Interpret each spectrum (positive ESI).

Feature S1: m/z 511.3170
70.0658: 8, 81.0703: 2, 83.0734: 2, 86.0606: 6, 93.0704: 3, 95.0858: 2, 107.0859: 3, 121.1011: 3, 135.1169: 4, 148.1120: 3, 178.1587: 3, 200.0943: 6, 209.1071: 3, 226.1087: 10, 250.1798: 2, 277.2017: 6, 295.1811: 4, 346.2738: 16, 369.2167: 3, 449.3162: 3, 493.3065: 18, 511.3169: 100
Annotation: Ion formula probably C30H43N2O5+. RT = 5.9 min

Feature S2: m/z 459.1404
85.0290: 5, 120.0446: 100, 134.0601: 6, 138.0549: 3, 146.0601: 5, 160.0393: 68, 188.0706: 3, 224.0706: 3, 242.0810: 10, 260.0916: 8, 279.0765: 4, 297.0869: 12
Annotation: Ion C22H23N2O9+, likely [M+H]+ of C22H22N2O9; structure open. Likely class: Benzene and substituted derivatives. RT = 5.3 min

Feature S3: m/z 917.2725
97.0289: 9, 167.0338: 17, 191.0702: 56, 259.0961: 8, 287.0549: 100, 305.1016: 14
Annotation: The ion is C43H49O22+. Likely class: Flavonoids. RT = 5.3 min

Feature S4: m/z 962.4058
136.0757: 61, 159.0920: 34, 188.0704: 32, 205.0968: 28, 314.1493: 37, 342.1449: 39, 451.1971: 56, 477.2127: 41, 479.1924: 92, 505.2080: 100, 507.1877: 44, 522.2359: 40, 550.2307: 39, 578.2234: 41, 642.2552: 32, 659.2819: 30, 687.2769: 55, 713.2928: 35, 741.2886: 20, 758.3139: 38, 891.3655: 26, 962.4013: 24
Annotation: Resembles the [M+H]+ spectrum of Legumenin (CC(C)C1NC(=O)C2NC(=O)C(Cc3ccc(O)cc3)NC(=O)C3CCCN3C(=O)C3CC(Oc4ccc(cc4)CC(NC1=O)C(=O)NC(C(C)O)C(=O)NC(C(=O)O)Cc1cn2c2ccccc12)C(=O)N3, m/z 992.4149); the precursor differs by -CH2O. That gives C49H55N9O12 ([M+H]+). The link is tentative. RT = 5.3 min

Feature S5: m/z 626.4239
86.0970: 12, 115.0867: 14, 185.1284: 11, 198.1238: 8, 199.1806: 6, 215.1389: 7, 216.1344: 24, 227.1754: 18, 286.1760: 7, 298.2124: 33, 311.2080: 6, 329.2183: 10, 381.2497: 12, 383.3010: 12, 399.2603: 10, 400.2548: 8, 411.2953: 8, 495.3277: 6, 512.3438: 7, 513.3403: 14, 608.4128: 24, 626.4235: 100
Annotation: Ion C30H56N7O7+, likely [M+H]+ of C30H55N7O7; structure open. RT = 5.3 min

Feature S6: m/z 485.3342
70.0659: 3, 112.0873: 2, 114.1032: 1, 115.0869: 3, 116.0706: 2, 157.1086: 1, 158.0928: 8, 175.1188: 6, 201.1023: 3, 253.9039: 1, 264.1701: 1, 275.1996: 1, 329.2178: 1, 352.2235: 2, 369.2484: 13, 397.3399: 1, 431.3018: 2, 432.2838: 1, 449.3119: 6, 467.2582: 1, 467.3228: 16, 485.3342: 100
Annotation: Ion C24H45N4O6+, likely [M+H]+ of C24H44N4O6; structure open. RT = 4.7 min

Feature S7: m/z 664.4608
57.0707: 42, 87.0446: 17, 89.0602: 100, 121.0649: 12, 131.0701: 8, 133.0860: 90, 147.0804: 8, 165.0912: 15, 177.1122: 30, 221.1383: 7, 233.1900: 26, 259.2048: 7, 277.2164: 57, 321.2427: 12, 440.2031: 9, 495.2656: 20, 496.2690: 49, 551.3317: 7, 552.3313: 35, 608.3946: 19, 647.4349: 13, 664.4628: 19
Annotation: The ion is C34H66NO11+. RT = 8.1 min

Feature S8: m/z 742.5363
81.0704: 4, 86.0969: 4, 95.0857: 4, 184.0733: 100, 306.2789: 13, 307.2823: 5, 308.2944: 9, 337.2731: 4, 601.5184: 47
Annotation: The ion is C41H77NO8P+. RT = 7.4 min

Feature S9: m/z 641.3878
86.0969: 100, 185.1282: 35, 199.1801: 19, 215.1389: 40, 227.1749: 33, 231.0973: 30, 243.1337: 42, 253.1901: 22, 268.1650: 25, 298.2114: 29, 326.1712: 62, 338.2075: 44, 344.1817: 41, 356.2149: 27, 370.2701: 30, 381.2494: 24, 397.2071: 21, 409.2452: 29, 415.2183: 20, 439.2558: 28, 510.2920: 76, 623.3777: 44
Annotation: Ion C30H53N6O9+, likely [M+H]+ of C30H52N6O9; structure open. RT = 6.2 min

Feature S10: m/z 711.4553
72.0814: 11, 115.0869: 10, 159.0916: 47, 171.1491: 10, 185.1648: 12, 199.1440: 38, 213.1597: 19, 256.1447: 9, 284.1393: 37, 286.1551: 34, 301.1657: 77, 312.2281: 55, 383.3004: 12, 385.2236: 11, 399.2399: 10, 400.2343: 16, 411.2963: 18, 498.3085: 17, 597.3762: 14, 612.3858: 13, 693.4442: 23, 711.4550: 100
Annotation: Ion C37H59N8O6+, likely [M+H]+ of C37H58N8O6; structure open. RT = 5.9 min

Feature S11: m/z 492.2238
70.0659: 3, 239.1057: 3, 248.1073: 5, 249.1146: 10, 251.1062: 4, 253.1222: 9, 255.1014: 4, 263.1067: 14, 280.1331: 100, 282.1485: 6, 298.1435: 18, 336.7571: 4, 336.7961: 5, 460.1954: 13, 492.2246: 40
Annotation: Ion C25H34NO9+, likely [M+H]+ of C25H33NO9; structure open. RT = 3.8 min

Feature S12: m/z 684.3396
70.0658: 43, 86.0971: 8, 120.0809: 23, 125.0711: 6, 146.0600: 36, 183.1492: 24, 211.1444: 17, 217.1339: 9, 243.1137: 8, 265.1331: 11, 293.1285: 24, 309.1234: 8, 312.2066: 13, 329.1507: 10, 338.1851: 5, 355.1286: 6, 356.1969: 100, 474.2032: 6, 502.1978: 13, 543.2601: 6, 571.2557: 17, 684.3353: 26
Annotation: Ion C38H46N5O7+, likely [M+H]+ of C38H45N5O7; structure open. RT = 5.3 min

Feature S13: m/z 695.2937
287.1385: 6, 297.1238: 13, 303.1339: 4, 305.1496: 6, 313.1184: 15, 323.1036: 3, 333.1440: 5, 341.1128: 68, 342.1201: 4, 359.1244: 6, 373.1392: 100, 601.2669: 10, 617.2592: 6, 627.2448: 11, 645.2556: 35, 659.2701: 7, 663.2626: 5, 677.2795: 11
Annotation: Ion C35H43N4O11+, likely [M+H]+ of C35H42N4O11; structure open. Likely class: Tetrapyrroles and derivatives. RT = 5.0 min.
Possible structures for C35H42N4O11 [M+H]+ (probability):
COC(=O)C1C(=O)c2c([nH]c(Cc3[nH]c(C(=O)O)c(C)c3CCO)c2C)C1c1[nH]c(CC2NC(=O)C(C(O)CO)=C2C)c(C)c1CCC(=O)O (in silico) 7%
COC(=O)C1(O)C(=O)c2c([nH]c(Cc3[nH]c(C=O)c(C)c3CCO)c2C)C1c1[nH]c(CC2NC(=O)C(C(O)CO)=C2C)c(C)c1CCC(=O)O (in silico) 4%
none of these 89%

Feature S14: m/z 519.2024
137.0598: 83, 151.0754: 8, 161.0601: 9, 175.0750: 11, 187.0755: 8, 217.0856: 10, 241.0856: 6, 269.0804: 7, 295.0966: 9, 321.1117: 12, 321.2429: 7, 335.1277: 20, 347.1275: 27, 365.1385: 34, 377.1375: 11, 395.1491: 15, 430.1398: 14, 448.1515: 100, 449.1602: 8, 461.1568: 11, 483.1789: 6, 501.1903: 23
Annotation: The ion is C30H31O8+. RT = 5.0 min

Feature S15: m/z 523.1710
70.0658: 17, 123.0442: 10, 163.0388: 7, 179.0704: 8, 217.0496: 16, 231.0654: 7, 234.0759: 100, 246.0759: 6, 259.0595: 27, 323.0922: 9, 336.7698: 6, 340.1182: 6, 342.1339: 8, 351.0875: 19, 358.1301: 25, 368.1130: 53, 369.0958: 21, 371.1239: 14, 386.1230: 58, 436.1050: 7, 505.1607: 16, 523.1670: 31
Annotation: Ion C27H27N2O9+, likely [M+H]+ of C27H26N2O9; structure open. RT = 4.7 min

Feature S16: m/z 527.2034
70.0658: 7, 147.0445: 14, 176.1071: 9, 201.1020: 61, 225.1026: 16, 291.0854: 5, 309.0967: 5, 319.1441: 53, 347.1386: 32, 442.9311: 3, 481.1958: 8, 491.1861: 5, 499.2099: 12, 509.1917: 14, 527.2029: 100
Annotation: Ion C27H31N2O9+, likely [M+H]+ of C27H30N2O9; structure open. RT = 3.9 min

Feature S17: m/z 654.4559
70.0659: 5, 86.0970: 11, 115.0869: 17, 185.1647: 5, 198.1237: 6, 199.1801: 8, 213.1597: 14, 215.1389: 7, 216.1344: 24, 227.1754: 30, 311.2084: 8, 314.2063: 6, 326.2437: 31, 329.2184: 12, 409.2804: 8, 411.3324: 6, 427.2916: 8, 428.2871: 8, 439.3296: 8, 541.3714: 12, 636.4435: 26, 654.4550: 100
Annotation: Ion C32H60N7O7+, likely [M+H]+ of C32H59N7O7; structure open. Likely class: Carboxylic acids and derivatives. RT = 5.8 min

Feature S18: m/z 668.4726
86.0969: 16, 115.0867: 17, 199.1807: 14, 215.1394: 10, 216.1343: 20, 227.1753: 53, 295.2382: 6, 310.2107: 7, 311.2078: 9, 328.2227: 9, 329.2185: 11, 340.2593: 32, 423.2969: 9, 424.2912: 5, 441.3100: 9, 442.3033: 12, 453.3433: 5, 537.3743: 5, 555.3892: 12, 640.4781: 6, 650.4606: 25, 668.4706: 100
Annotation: Ion C33H62N7O7+, likely [M+H]+ of C33H61N7O7; structure open. RT = 6.1 min

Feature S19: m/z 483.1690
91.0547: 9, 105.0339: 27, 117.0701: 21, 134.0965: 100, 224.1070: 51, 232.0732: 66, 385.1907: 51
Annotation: Ion C25H28N2O6P+, likely [M+H]+ of C25H27N2O6P; structure open. Likely class: Carboxylic acids and derivatives. RT = 6.1 min.
Possible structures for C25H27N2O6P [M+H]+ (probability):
O=C(NC(Cc1ccccc1)C(=O)NC(COP(=O)(O)O)Cc1ccccc1)c1ccccc1 (in silico) 23%
none of these 77%

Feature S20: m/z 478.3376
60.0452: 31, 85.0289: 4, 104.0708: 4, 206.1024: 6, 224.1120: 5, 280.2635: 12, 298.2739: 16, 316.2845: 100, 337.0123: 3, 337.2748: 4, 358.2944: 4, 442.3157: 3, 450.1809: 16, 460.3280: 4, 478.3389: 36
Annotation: The ion is C24H48NO8+. RT = 6.7 min

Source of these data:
Organism: Indigofera tinctoria
Acquired on: Orbitrap Fusion
Setting: botanical garden, adult live plants
Study: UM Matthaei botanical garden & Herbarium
Tags: Plant peptides
Repository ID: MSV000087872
